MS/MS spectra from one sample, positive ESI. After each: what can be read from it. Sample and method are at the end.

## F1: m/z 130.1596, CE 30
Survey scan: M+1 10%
74.0966 -- 332 C4H12N+
86.0967 -- 281
88.1124 -- 7817 C5H14N+
130.1596 -- 10000 precursor
-> Composition C8H20N+; not identified further. Estimated probability 1.00. RT = 10.0 min

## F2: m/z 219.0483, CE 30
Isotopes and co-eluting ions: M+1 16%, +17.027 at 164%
77.0389 -- 553 C6H5+ phenyl
82.9452 -- 5166
90.9769 -- 1709
95.0495 -- 6294 C6H7O+
105.0452 -- 1927
141.0010 -- 9111 C6H5O2S+ (*S(=O)(=O)c1ccccc1)
219.0483 -- 10000 precursor
-> Best structure, with high confidence: Diphenylsulfone, O=S(=O)(c1ccccc1)c1ccccc1 (C12H10O2S, [M+H]+). Likely class: Benzene and substituted derivatives. Estimated probability 0.91. RT = 10.0 min.
Ranked candidates for C12H10O2S [M+H]+: Diphenylsulfone, O=S(=O)(c1ccccc1)c1ccccc1 91%; not listed 9%

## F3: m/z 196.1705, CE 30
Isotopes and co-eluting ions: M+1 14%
81.0700 -- 65 C6H9+
84.0448 -- 81 C4H6NO+
95.0860 -- 83 C7H11+
196.1704 -- 10000 precursor
-> Composition C12H22NO+; not identified further. Estimated probability 1.00. RT = 10.0 min

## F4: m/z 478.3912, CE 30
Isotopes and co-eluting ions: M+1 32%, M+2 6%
71.0859 -- 263
88.1124 -- 10000 C5H14N+
-> Composition C29H52NO4+; not identified further. Likely class: Steroids and steroid derivatives. Estimated probability 0.94. RT = 10.0 min

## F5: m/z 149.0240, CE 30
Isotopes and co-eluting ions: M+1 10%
93.0340 -- 303 C6H5O+
111.0445 -- 135
121.0288 -- 2345 C7H5O2+
121.0399 -- 436
134.9729 -- 77
149.0239 -- 10000 precursor
-> Composition C8H5O3+; not identified further. Possibly formed in the source. Estimated probability 1.00. RT = 10.1 min

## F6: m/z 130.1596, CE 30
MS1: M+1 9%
74.0967 -- 349 C4H12N+
86.0967 -- 330 C5H12N+
88.1124 -- 7744 C5H14N+
130.1596 -- 10000 precursor
-> Composition C8H20N+; not identified further. Likely class: Organonitrogen compounds. Estimated probability 1.00. RT = 10.1 min

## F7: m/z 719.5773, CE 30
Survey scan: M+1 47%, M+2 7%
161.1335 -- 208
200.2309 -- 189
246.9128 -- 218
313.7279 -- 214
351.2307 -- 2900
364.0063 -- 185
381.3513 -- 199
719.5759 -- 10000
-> Not annotated. RT = 10.1 min

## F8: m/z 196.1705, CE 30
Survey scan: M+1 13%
81.0701 -- 67 C6H9+
84.0447 -- 90 C4H6NO+
95.0857 -- 101 C7H11+
196.1704 -- 10000 precursor
-> Composition C12H22NO+; not identified further. Estimated probability 1.00. RT = 10.1 min

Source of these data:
Species: Homo sapiens
Instrument: Thermo Q Exactive Plus Orbitrap
This injection: time: time point 12; method: CSH, positive mode; material: jejunum lumen supernatant; factor: Time point 12
Study: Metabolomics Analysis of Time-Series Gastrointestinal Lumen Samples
